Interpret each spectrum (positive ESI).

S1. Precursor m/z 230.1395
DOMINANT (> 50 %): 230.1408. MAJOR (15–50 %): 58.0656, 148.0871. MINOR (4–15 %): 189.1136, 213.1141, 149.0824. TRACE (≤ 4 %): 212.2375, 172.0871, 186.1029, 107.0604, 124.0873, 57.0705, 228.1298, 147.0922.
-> The ion is C12H16N5+. Likely class: Diazines. (p = 1.00). tR 13.9 min.
Peak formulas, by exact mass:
  m/z 57.0705 C4H9+
  m/z 58.0656 C3H8N+
  m/z 107.0604 C6H7N2+
  m/z 124.0873 C6H10N3+
  m/z 147.0922 C9H11N2+
  m/z 148.0871 C8H10N3+
  m/z 149.0824 C7H9N4+
  m/z 172.0871 C10H10N3+
  m/z 186.1029 C11H12N3+
  m/z 189.1136 C10H13N4+
  m/z 213.1141 C12H13N4+
  m/z 230.1408 C12H16N5+ (precursor)

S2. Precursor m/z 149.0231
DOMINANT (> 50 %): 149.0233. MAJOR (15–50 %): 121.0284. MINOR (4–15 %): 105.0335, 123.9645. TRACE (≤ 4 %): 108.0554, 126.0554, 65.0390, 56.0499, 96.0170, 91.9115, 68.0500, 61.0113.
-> The ion is C8H5O3+. (p = 0.97). tR 10.9 min.
Peak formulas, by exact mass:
  m/z 65.0390 C5H5+
  m/z 105.0335 C7H5O+
  m/z 121.0284 C7H5O2+
  m/z 149.0233 C8H5O3+ (precursor)

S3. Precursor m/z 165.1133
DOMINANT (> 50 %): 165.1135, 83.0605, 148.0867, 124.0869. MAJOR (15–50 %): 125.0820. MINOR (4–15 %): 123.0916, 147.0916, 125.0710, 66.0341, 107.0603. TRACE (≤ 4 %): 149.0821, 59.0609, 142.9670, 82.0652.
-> The ion is C8H13N4+. (p = 1.00). tR 13.8 min.
Peak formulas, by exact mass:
  m/z 66.0341 C4H4N+
  m/z 83.0605 C4H7N2+
  m/z 107.0603 C6H7N2+
  m/z 123.0916 C7H11N2+
  m/z 124.0869 C6H10N3+
  m/z 125.0820 C5H9N4+
  m/z 148.0867 C8H10N3+
  m/z 149.0821 C7H9N4+
  m/z 165.1135 C8H13N4+ (precursor)

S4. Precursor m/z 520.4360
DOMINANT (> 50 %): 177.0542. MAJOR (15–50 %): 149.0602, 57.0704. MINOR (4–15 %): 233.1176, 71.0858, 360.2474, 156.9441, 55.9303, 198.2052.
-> Ion C32H58NO4+, likely [M+NH4]+ of C32H54O4; structure open. (p = 0.99). tR 11.6 min.
Peak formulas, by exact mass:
  m/z 57.0704 C4H9+
  m/z 71.0858 C5H11+
  m/z 149.0602 C9H9O2+
  m/z 177.0542 C10H9O3+
  m/z 233.1176 C14H17O3+

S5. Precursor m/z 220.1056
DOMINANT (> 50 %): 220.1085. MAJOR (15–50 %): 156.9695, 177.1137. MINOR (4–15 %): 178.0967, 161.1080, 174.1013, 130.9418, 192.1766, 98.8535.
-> Unassigned. tR 13.7 min.

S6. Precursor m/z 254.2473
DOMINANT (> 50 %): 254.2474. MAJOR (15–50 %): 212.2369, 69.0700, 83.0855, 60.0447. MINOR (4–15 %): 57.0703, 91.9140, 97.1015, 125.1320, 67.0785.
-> Ion C16H32NO+, likely [M+H]+ of C16H31NO; structure open. (p = 0.78). tR 13.7 min.
Peak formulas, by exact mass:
  m/z 57.0703 C4H9+
  m/z 60.0447 C2H6NO+
  m/z 69.0700 C5H9+
  m/z 83.0855 C6H11+
  m/z 97.1015 C7H13+
  m/z 125.1320 C9H17+
  m/z 212.2369 C14H30N+
  m/z 254.2474 C16H32NO+ (precursor)

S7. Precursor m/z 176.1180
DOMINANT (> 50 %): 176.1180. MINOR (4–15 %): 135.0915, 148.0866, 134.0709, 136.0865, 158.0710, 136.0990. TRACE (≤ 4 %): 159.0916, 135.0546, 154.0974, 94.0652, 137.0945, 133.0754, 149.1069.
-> The ion is C10H14N3+. (p = 0.99). tR 13.8 min.
Peak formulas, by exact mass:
  m/z 94.0652 C6H8N+
  m/z 133.0754 C8H9N2+
  m/z 134.0709 C7H8N3+
  m/z 135.0915 C8H11N2+
  m/z 136.0865 C7H10N3+
  m/z 136.0990 C8H12N2+•
  m/z 137.0945 C7H11N3+•
  m/z 148.0866 C8H10N3+
  m/z 149.1069 C9H13N2+
  m/z 159.0916 C10H11N2+
  m/z 176.1180 C10H14N3+ (precursor)

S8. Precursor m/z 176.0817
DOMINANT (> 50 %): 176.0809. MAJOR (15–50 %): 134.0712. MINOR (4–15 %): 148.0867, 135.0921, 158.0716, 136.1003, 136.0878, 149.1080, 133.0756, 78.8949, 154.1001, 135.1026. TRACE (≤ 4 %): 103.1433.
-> The ion is C9H10N3O+. (p = 0.98). tR 13.0 min.
Peak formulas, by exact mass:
  m/z 133.0756 C8H9N2+
  m/z 134.0712 C7H8N3+
  m/z 148.0867 C8H10N3+
  m/z 158.0716 C9H8N3+
  m/z 176.0809 C9H10N3O+ (precursor)

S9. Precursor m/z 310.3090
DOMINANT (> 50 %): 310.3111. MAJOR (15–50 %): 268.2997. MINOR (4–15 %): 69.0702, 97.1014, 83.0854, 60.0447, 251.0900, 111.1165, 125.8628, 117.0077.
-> The ion is C20H40NO+. (p = 1.00). tR 13.8 min.
Peak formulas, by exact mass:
  m/z 60.0447 C2H6NO+
  m/z 69.0702 C5H9+
  m/z 83.0854 C6H11+
  m/z 97.1014 C7H13+
  m/z 111.1165 C8H15+
  m/z 268.2997 C18H38N+
  m/z 310.3111 C20H40NO+ (precursor)
Structure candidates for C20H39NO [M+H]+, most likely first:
  N-[(Z)-octadec-9-enyl]acetamide, CCCCCCCCC=CCCCCCCCCNC(C)=O (30%)
  not listed (70%)

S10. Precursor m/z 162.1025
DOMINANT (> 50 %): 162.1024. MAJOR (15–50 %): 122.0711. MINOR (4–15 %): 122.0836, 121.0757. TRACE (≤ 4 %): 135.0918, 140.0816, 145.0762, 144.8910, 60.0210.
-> The ion is C9H12N3+. (p = 1.00). tR 13.4 min.
Peak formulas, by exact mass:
  m/z 121.0757 C7H9N2+
  m/z 122.0711 C6H8N3+
  m/z 122.0836 C7H10N2+•
  m/z 135.0918 C8H11N2+
  m/z 145.0762 C9H9N2+
  m/z 162.1024 C9H12N3+ (precursor)

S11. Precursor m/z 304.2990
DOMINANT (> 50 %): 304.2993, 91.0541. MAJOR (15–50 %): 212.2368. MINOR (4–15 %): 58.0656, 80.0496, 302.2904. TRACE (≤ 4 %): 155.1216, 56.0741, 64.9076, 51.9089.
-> Benzododecinium, CCCCCCCCCCCC[N+](C)(C)Cc1ccccc1 or a close isomer (C21H38N, [M]+). (p = 0.93). tR 13.9 min.
Peak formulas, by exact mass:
  m/z 58.0656 C3H8N+
  m/z 80.0496 C5H6N+
  m/z 91.0541 C7H7+
  m/z 212.2368 C14H30N+
  m/z 304.2993 C21H38N+ (precursor)
Structure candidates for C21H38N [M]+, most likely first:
  Benzododecinium, CCCCCCCCCCCC[N+](C)(C)Cc1ccccc1 (47%)
  not listed (53%)

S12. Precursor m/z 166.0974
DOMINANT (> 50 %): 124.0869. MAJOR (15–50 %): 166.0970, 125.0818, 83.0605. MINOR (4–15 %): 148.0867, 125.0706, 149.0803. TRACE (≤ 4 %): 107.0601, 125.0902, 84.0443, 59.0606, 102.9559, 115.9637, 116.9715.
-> Ion C8H12N3O+, likely [M+H]+ of C8H11N3O; structure open. (p = 0.89). tR 13.4 min.
Peak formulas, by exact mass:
  m/z 83.0605 C4H7N2+
  m/z 124.0869 C6H10N3+
  m/z 125.0706 C6H9N2O+
  m/z 148.0867 C8H10N3+
  m/z 166.0970 C8H12N3O+ (precursor)
Structure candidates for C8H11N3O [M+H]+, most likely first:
  N-(2,5-dimethylpyrimidin-4-yl)acetamide, CC(=O)Nc1nc(C)ncc1C (in silico) (9%)
  CC(=O)Nc1cnc(C)nc1C (in silico) (4%)
  CC(=O)Nc1nc(C)cnc1C (in silico) (4%)
  not listed (83%)

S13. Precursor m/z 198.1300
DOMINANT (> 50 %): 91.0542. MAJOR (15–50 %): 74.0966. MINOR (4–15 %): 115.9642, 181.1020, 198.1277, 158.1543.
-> The ion is C14H16N+. (p = 0.92). tR 13.2 min.
Peak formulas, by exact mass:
  m/z 91.0542 C7H7+
  m/z 181.1020 C14H13+
  m/z 198.1277 C14H16N+ (precursor)

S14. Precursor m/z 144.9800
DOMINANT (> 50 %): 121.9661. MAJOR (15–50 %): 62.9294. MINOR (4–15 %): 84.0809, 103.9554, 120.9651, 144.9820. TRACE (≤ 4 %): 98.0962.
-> No annotation. tR 11.8 min.

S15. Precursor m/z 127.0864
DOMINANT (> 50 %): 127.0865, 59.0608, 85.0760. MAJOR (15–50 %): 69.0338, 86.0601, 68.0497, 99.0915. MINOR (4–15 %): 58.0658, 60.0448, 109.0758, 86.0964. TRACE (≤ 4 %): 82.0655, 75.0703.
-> The ion is C6H11N2O+. (p = 1.00). tR 13.6 min.
Peak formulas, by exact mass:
  m/z 58.0658 C3H8N+
  m/z 59.0608 C2H7N2+
  m/z 60.0448 C2H6NO+
  m/z 68.0497 C4H6N+
  m/z 69.0338 C4H5O+
  m/z 82.0655 C5H8N+
  m/z 85.0760 C4H9N2+
  m/z 86.0601 C4H8NO+
  m/z 99.0915 C5H11N2+
  m/z 109.0758 C6H9N2+
  m/z 127.0865 C6H11N2O+ (precursor)

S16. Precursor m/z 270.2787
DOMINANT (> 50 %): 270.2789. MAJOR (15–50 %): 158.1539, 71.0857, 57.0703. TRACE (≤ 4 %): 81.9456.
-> Ion C17H36NO+, likely [M+H]+ of C17H35NO; structure open. (p = 0.97). tR 10.8 min.
Peak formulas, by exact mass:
  m/z 57.0703 C4H9+
  m/z 71.0857 C5H11+
  m/z 158.1539 C9H20NO+
  m/z 270.2789 C17H36NO+ (precursor)
Structure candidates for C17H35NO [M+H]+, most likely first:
  N,N-bis(2-ethylhexyl)formamide, CCCCC(CC)CN(C=O)CC(CC)CCCC (17%)
  N,N-dioctylformamide, CCCCCCCCN(C=O)CCCCCCCC (6%)
  N-octylnonanamide, CCCCCCCCNC(=O)CCCCCCCC (4%)
  not listed (73%)

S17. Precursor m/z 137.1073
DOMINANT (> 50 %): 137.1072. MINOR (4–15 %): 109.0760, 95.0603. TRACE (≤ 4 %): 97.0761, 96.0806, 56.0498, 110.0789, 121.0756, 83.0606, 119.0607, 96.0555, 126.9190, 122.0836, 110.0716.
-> The ion is C8H13N2+. (p = 1.00). tR 13.5 min.
Peak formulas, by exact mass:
  m/z 56.0498 C3H6N+
  m/z 83.0606 C4H7N2+
  m/z 95.0603 C5H7N2+
  m/z 96.0806 C6H10N+
  m/z 97.0761 C5H9N2+
  m/z 109.0760 C6H9N2+
  m/z 121.0756 C7H9N2+
  m/z 137.1072 C8H13N2+ (precursor)
Structure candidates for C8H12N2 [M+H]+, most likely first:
  2-Isopropyl-5-methylpyrazine, Cc1cnc(C(C)C)cn1 (28%)
  2-ethyl-3,5-dimethylpyrazine, CCc1ncc(C)nc1C (8%)
  2,3,5,6-Tetramethylpyrazine, Cc1nc(C)c(C)nc1C (6%)
  3-Ethyl-2,5-dimethylpyrazine, CCc1nc(C)cnc1C (4%)
  not listed (54%)

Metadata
Instrument: Q Exactive
This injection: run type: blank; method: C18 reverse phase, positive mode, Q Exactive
Study: ONR Primary - Stool
